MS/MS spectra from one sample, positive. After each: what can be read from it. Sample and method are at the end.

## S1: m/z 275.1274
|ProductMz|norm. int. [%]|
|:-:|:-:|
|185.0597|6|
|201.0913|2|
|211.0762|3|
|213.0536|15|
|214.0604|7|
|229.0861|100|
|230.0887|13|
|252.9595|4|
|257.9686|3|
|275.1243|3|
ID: Ion C16H19O4+, likely [M+H]+ of C16H18O4; structure open. Likely class: Coumarins and derivatives. Eluted at 4.9 min.
Peaks:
185.0597 C12H9O2+
213.0536 C13H9O3+
229.0861 C14H13O3+
275.1243 precursor
Possible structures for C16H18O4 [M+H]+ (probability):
CCOC(C)(C)C=Cc1cc2ccc(=O)oc2cc1O (in silico) 0.06
CCOC(C)(C)C1Cc2cc3ccc(=O)oc3cc2O1 (in silico) 0.05
CCOC1Cc2cc3ccc(=O)oc3cc2OC1(C)C (in silico) 0.03
other 0.86

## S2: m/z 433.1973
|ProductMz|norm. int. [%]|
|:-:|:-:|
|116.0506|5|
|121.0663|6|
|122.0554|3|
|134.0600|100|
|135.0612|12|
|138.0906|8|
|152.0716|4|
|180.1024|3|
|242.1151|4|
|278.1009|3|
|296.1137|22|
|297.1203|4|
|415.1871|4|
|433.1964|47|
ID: Ion C22H29N2O7+, likely [M+H]+ of C22H28N2O7; structure open. Likely class: Benzene and substituted derivatives. Eluted at 2.6 min.
Peaks:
116.0506 C8H6N+
134.0600 C8H8NO+
138.0906 C8H12NO+
152.0716 C8H10NO2+
296.1137 C14H18NO6+
433.1964 precursor
Possible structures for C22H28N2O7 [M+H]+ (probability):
CNc1ccccc1C(=O)OCC1OC(Oc2ccc(CCN)cc2)C(O)C(O)C1O (in silico) 0.19
other 0.81

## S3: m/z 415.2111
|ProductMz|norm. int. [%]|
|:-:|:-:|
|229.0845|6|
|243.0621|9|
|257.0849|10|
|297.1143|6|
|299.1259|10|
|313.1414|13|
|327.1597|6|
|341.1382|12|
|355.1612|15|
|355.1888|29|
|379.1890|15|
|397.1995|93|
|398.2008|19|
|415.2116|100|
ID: Ion C24H31O6+, likely [M+H]+ of C24H30O6; structure open. Eluted at 7.5 min.
Peaks:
229.0845 C14H13O3+
299.1259 C18H19O4+
313.1414 C19H21O4+
327.1597 C20H23O4+
341.1382 C20H21O5+
355.1888 C22H27O4+
379.1890 C24H27O4+
397.1995 C24H29O5+
415.2116 precursor

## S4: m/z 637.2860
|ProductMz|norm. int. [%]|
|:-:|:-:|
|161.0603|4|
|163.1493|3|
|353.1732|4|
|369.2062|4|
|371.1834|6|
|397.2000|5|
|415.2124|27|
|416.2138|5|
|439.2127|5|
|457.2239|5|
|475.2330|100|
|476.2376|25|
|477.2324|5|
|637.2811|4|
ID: Ion C32H45O13+, likely [M+H]+ of C32H44O13; structure open. Eluted at 4.3 min.
Peaks:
369.2062 C23H29O4+
371.1834 C22H27O5+
397.2000 C24H29O5+
415.2124 C24H31O6+
457.2239 C26H33O7+
475.2330 C26H35O8+
477.2324 C22H37O11+
637.2811 precursor

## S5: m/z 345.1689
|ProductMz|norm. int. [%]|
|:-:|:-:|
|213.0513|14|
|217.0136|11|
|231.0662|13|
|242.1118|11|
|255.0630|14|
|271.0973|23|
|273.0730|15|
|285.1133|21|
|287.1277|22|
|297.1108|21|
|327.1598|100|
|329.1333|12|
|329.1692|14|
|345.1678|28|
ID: The ion is C20H25O5+. Eluted at 5.6 min.
Peaks:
231.0662 C13H11O4+
271.0973 C16H15O4+
273.0730 C15H13O5+
285.1133 C17H17O4+
287.1277 C17H19O4+
297.1108 C18H17O4+
327.1598 C20H23O4+
345.1678 precursor

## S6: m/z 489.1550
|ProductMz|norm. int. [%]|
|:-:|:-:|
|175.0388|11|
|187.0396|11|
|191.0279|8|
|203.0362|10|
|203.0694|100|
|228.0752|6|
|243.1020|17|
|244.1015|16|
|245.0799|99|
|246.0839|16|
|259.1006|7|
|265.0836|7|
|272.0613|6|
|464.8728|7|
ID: The ion is C28H25O8+. Likely class: Coumarins and derivatives. Eluted at 6.4 min.
Peaks:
175.0388 C10H7O3+
187.0396 C11H7O3+
203.0694 C12H11O3+
243.1020 C15H15O3+
245.0799 C14H13O4+
265.0836 C17H13O3+

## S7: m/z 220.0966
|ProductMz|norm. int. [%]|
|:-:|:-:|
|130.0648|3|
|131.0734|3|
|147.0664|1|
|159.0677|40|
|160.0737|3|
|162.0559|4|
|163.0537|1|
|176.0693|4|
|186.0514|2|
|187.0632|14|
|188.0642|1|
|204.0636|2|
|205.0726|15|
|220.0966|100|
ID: The ion is C12H14NO3+. Eluted at 3.9 min.
Peaks:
130.0648 C9H8N+
162.0559 C9H8NO2+
176.0693 C10H10NO2+
204.0636 C11H10NO3+
220.0966 precursor

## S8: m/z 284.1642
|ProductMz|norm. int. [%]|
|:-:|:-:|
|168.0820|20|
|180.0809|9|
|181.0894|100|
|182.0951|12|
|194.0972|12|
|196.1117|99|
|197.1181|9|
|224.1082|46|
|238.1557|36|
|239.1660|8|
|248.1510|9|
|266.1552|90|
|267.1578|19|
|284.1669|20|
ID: Ion C18H22NO2+, likely [M+H]+ of C18H21NO2; structure open. Eluted at 5.8 min.
Peaks:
180.0809 C13H10N+
194.0972 C14H12N+
196.1117 C14H14N+
224.1082 C15H14NO+
266.1552 C18H20NO+
284.1669 precursor

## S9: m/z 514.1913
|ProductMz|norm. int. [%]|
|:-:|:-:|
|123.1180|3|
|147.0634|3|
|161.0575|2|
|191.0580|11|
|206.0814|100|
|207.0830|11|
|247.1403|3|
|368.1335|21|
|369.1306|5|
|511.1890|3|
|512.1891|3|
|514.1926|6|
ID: Ion C23H32NO12+, likely [M+H]+ of C23H31NO12; structure open. Likely class: Quinolines and derivatives. Eluted at 2.5 min.
Peaks:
206.0814 C11H12NO3+
368.1335 C17H22NO8+
369.1306 C21H21O6+
514.1926 precursor
Possible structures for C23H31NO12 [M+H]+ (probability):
COc1cc(=O)n(C)c2c(OC3OC(COC4OC(C)C(O)C(O)C4O)C(O)C(O)C3O)cccc12 (in silico) 0.14
other 0.86

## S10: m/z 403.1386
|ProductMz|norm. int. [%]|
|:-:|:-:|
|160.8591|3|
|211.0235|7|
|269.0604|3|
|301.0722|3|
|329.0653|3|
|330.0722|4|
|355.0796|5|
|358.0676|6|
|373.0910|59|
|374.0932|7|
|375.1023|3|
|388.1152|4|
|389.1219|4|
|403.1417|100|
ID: [M+H]+ of C21H22O8. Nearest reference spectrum Nobiletin, O(C)c1c(OC)c(OC)c(OC)c2oc(-c3ccc(OC)c(OC)c3)cc(=O)c12; the fit is partial, so an isomer is as likely. Belongs to Phenylpropanoids and polyketides / Flavonoids. Eluted at 5.3 min.
Peaks:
211.0235 C9H7O6+
301.0722 C16H13O6+
329.0653 C17H13O7+
355.0796 C19H15O7+
373.0910 C19H17O8+
403.1417 precursor

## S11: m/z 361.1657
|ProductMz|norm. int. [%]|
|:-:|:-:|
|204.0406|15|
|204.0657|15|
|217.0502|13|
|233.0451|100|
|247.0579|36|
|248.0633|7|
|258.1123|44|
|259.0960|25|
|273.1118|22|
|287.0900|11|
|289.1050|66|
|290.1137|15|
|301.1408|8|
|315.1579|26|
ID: Ion C20H25O6+, likely [M+H]+ of C20H24O6; structure open. Eluted at 5.0 min.
Peaks:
217.0502 C12H9O4+
233.0451 C12H9O5+
247.0579 C13H11O5+
259.0960 C15H15O4+
273.1118 C16H17O4+
287.0900 C16H15O5+
289.1050 C16H17O5+
301.1408 C18H21O4+
315.1579 C19H23O4+

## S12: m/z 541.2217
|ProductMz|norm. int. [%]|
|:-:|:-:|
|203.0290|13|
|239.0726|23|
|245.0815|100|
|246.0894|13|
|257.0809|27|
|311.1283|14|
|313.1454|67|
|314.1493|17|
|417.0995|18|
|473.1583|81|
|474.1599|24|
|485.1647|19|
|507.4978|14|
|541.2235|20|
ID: Ion C33H33O7+, likely [M+H]+ of C33H32O7; structure open. Likely class: Coumarins and derivatives. Eluted at 8.4 min.
Peaks:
245.0815 C14H13O4+
257.0809 C15H13O4+
311.1283 C19H19O4+
313.1454 C19H21O4+
417.0995 C24H17O7+
473.1583 C28H25O7+
541.2235 precursor

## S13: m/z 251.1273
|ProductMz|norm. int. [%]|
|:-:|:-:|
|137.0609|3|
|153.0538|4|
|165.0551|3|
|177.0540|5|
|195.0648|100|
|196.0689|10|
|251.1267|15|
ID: Ion C14H19O4+, likely [M+H]+ of C14H18O4; structure open. Eluted at 6.1 min.
Peaks:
153.0538 C8H9O3+
177.0540 C10H9O3+
195.0648 C10H11O4+
251.1267 precursor

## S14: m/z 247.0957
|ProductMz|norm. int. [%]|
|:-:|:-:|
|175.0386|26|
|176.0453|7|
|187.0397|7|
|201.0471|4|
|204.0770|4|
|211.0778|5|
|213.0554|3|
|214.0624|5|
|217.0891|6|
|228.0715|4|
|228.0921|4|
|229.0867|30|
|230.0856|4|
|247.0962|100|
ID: The ion is C14H15O4+. Likely class: Coumarins and derivatives. Eluted at 3.3 min.
Peaks:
175.0386 C10H7O3+
187.0397 C11H7O3+
213.0554 C13H9O3+
229.0867 C14H13O3+
247.0962 precursor
Possible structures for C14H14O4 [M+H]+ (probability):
Aegelinol, CC1(C)Oc2cc3oc(=O)ccc3cc2CC1O 0.16
Marmesin, CC(C)(O)C1Cc2cc3ccc(=O)oc3cc2O1 0.13
CC1(C)Oc2ccc3ccc(=O)oc3c2CC1O 0.09
other 0.62

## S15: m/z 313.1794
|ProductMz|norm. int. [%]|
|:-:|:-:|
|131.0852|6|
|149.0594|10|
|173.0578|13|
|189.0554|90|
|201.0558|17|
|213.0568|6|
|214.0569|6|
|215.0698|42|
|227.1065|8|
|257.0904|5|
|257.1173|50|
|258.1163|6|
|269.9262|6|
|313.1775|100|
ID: Ion C20H25O3+, likely [M+H]+ of C20H24O3; structure open. Eluted at 8.6 min.
Peaks:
131.0852 C10H11+
149.0594 C9H9O2+
173.0578 C11H9O2+
189.0554 C11H9O3+
201.0558 C12H9O3+
215.0698 C13H11O3+
227.1065 C15H15O2+
257.1173 C16H17O3+
313.1775 precursor

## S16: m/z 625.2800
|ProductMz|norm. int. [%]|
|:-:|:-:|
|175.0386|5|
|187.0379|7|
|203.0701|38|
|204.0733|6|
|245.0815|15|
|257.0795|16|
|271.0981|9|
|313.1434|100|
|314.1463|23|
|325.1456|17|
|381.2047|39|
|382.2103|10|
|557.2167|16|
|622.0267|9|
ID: The ion is C38H41O8+. Likely class: Coumarins and derivatives. Eluted at 9.6 min.
Peaks:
175.0386 C10H7O3+
187.0379 C11H7O3+
203.0701 C12H11O3+
245.0815 C14H13O4+
257.0795 C15H13O4+
271.0981 C16H15O4+
313.1434 C19H21O4+
325.1456 C20H21O4+
381.2047 C24H29O4+
557.2167 C33H33O8+

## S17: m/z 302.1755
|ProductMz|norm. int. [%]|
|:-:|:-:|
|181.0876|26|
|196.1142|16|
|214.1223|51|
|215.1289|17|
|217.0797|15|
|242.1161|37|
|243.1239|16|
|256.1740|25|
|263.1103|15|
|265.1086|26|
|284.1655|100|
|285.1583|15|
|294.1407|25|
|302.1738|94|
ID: The ion is C18H24NO3+. Eluted at 3.7 min.
Peaks:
214.1223 C14H16NO+
242.1161 C15H16NO2+
284.1655 C18H22NO2+
302.1738 precursor

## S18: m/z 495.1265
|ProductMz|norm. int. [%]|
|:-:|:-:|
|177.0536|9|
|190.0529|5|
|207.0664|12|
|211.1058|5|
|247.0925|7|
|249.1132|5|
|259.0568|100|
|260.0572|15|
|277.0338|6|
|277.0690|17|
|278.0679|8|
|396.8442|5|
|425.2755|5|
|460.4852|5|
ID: The ion is C24H24NaO10+. Eluted at 3.4 min.
Peaks:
177.0536 C10H9O3+
207.0664 C11H11O4+
247.0925 C12H16NaO4+
249.1132 C14H17O4+
259.0568 C12H12NaO5+
277.0338 C13H9O7+

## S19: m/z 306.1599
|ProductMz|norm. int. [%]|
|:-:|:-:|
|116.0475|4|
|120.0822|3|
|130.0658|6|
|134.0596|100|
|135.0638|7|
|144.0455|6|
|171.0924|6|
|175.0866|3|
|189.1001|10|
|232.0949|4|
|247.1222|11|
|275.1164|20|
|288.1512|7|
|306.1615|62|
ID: Ion C19H20N3O+, likely [M+H]+ of C19H19N3O; structure open. Eluted at 4.8 min.
Peaks:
130.0658 C9H8N+
134.0596 C8H8NO+
171.0924 C11H11N2+
247.1222 C17H15N2+
275.1164 C18H15N2O+
288.1512 C19H18N3+
306.1615 precursor

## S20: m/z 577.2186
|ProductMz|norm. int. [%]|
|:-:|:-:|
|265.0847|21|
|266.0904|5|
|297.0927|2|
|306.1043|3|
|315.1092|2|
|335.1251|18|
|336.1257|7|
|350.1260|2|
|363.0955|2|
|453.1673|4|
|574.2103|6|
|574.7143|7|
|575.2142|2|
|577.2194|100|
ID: Ion C34H34NaO7+, likely [M+Na]+ of C34H34O7; structure open. Likely class: Coumarins and derivatives. Eluted at 9.6 min.
Peaks:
363.0955 C23H16NaO3+
577.2194 precursor
Possible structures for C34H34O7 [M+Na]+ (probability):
C=CC(C)(C)c1c2c3c(c4ccc(=O)oc14)OC(C)(C=Cc1c(OC)ccc4ccc(=O)oc14)CC3CC(C)(C)O2 0.12
C=CC(C)(C)c1c2c3c(c4ccc(=O)oc14)OC(C)(C=Cc1cc4ccc(=O)oc4cc1OC)CC3CC(C)(C)O2 (in silico) 0.07
other 0.81

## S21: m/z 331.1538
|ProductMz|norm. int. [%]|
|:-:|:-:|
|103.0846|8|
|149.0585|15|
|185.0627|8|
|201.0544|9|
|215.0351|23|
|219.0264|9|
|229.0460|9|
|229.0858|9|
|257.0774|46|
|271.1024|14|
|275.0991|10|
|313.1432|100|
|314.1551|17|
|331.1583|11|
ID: The ion is C19H23O5+. Eluted at 6.3 min.
Peaks:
149.0585 C9H9O2+
201.0544 C12H9O3+
215.0351 C12H7O4+
219.0264 C11H7O5+
229.0858 C14H13O3+
313.1432 C19H21O4+

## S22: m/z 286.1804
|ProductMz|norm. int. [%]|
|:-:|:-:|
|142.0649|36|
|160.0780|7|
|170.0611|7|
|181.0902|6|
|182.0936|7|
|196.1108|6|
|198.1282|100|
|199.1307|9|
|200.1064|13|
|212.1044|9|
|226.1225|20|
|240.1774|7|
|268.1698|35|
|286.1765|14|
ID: Ion C18H24NO2+, likely [M+H]+ of C18H23NO2; structure open. Likely class: Indoles and derivatives. Eluted at 5.9 min.
Peaks:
142.0649 C10H8N+
170.0611 C11H8NO+
196.1108 C14H14N+
198.1282 C14H16N+
200.1064 C13H14NO+
226.1225 C15H16NO+
268.1698 C18H22NO+
286.1765 precursor

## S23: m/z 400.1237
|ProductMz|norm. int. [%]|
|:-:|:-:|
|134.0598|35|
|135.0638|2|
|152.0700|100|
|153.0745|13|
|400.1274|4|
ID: Ion C17H22NO10+, likely [M+H]+ of C17H21NO10; structure open. Eluted at 3.0 min.
Peaks:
134.0598 C8H8NO+
152.0700 C8H10NO2+
400.1274 precursor
Possible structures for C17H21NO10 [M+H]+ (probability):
CNc1ccccc1C(=O)OC1OC(COC(=O)CC(=O)O)C(O)C(O)C1O (in silico) 0.14
other 0.86

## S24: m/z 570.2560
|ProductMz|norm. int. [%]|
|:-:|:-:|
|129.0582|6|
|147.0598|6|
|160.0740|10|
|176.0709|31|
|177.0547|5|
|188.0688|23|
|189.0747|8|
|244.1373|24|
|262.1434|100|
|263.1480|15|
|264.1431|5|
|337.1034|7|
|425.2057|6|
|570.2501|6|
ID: Ion C27H40NO12+, likely [M+H]+ of C27H39NO12; structure open. Eluted at 3.4 min.
Peaks:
160.0740 C10H10NO+
176.0709 C10H10NO2+
177.0547 C10H9O3+
188.0688 C11H10NO2+
262.1434 C15H20NO3+
264.1431 C11H22NO6+
570.2501 precursor

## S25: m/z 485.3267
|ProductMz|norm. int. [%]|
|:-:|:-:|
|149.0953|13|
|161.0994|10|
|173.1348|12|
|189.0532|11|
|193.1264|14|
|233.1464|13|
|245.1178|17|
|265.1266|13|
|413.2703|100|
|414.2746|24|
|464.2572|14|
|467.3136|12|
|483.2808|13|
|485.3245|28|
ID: The ion is C30H45O5+. Eluted at 6.7 min.
Peaks:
149.0953 C10H13O+
189.0532 C11H9O3+
245.1178 C15H17O3+
413.2703 C26H37O4+
467.3136 C30H43O4+
485.3245 precursor

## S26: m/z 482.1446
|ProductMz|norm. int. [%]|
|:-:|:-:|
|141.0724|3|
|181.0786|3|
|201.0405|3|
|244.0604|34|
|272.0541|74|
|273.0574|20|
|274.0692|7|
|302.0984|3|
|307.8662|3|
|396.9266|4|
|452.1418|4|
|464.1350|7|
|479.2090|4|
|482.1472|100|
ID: Ion C25H24NO9+, likely [M+H]+ of C25H23NO9; structure open. Eluted at 5.3 min.
Peaks:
244.0604 C13H10NO4+
272.0541 C14H10NO5+
274.0692 C14H12NO5+
464.1350 C25H22NO8+
482.1472 precursor

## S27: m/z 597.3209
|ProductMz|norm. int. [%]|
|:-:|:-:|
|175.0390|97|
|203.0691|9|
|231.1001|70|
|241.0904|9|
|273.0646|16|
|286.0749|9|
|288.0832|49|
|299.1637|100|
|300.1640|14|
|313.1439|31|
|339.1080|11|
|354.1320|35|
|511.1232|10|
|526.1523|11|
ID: The ion is C38H45O6+. Eluted at 8.2 min.
Peaks:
175.0390 C10H7O3+
203.0691 C12H11O3+
231.1001 C14H15O3+
299.1637 C19H23O3+
313.1439 C19H21O4+

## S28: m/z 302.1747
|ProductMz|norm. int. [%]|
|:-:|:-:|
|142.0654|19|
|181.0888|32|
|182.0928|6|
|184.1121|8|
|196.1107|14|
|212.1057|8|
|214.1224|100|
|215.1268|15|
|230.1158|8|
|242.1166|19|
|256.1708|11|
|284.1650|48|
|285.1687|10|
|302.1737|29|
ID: Ion C18H24NO3+, likely [M+H]+ of C18H23NO3; structure open. Likely class: Indoles and derivatives. Eluted at 4.5 min.
Peaks:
142.0654 C10H8N+
184.1121 C13H14N+
196.1107 C14H14N+
212.1057 C14H14NO+
214.1224 C14H16NO+
230.1158 C14H16NO2+
242.1166 C15H16NO2+
256.1708 C17H22NO+
284.1650 C18H22NO2+
302.1737 precursor

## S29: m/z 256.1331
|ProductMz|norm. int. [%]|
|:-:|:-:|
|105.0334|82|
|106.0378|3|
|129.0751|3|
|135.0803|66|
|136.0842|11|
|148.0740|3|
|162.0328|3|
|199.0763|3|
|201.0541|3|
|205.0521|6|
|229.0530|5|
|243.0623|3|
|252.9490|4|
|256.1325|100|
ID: The ion is C16H18NO2+. Likely class: Benzene and substituted derivatives. Eluted at 4.7 min.
Peaks:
105.0334 C7H5O+
135.0803 C9H11O+
256.1325 precursor

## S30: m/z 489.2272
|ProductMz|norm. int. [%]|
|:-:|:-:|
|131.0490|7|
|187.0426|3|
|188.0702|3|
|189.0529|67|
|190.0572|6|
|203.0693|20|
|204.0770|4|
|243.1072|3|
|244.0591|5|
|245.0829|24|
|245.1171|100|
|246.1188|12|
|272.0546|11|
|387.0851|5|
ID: The ion is C30H33O6+. Eluted at 6.4 min.
Peaks:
131.0490 C9H7O+
189.0529 C11H9O3+
203.0693 C12H11O3+
245.1171 C15H17O3+

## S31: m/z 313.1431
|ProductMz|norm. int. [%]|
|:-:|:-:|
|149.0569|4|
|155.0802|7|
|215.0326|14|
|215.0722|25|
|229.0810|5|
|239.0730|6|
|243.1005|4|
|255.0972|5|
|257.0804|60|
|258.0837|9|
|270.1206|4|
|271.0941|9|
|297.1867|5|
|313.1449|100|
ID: Ion C19H21O4+, likely [M+H]+ of C19H20O4; structure open. Likely class: Coumarins and derivatives. Eluted at 8.7 min.
Peaks:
215.0326 C12H7O4+
243.1005 C15H15O3+
257.0804 C15H13O4+
271.0941 C16H15O4+
313.1449 precursor

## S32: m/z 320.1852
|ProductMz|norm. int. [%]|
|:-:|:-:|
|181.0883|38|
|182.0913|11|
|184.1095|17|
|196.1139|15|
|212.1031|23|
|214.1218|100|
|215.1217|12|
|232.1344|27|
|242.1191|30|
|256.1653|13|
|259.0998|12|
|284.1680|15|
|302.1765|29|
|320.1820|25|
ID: Ion C18H26NO4+, likely [M+H]+ of C18H25NO4; structure open. Likely class: Indoles and derivatives. Eluted at 3.2 min.
Peaks:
214.1218 C14H16NO+
232.1344 C14H18NO2+
242.1191 C15H16NO2+
302.1765 C18H24NO3+
320.1820 precursor

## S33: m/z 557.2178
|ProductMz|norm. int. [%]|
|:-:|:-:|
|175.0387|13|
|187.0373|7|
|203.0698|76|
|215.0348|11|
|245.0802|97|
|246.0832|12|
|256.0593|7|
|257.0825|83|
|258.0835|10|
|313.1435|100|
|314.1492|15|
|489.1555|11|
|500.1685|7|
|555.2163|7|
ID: Ion C33H33O8+, likely [M+H]+ of C33H32O8; structure open. Likely class: Coumarins and derivatives. Eluted at 8.1 min.
Peaks:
175.0387 C10H7O3+
187.0373 C11H7O3+
203.0698 C12H11O3+
215.0348 C12H7O4+
245.0802 C14H13O4+
257.0825 C15H13O4+
313.1435 C19H21O4+
489.1555 C28H25O8+
Possible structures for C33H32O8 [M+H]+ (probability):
C=CC(C)(C)c1c2c(c(OC3c4c(ccc5ccc(=O)oc45)OC(C)(C)C3O)c3ccc(=O)oc13)C=CC(C)(C)O2 0.18
other 0.82

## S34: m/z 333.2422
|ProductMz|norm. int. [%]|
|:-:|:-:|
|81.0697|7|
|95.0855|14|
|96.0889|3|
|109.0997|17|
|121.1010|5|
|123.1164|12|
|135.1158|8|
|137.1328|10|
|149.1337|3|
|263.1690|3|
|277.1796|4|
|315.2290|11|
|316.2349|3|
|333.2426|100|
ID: The ion is C21H33O3+. Eluted at 9.2 min.
Peaks:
81.0697 C6H9+
95.0855 C7H11+
109.0997 C8H13+
121.1010 C9H13+
123.1164 C9H15+
135.1158 C10H15+
137.1328 C10H17+
277.1796 C17H25O3+
315.2290 C21H31O2+
333.2426 precursor

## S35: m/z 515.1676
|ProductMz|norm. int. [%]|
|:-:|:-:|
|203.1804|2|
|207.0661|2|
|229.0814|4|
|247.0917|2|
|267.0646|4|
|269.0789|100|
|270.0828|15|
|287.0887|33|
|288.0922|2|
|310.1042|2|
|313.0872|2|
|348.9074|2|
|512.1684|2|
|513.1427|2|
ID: The ion is C28H28NaO8+. Eluted at 3.2 min.

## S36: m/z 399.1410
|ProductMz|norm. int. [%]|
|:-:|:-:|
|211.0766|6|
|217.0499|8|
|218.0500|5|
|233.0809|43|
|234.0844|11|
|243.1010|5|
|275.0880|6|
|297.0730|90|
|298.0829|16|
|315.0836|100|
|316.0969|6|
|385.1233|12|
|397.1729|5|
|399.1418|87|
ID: Ion C20H24NaO7+, likely [M+Na]+ of C20H24O7; structure open. Likely class: Coumarins and derivatives. Eluted at 6.5 min.
Peaks:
211.0766 C14H11O2+
217.0499 C12H9O4+
233.0809 C13H13O4+
243.1010 C15H15O3+
275.0880 C13H16NaO5+
385.1233 C19H22NaO7+
399.1418 precursor

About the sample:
Organism or sample type: Citrus sinensis
Acquired on: maXis 4G
Preparation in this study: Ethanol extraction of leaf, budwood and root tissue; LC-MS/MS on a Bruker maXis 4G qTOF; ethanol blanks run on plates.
Sample metadata: setting: orchard grove; health: Survivor; genotype: rootstock Swingle; material: Roots; strain: Hamlin scion; extract: ethanol; disease rating: 1
Data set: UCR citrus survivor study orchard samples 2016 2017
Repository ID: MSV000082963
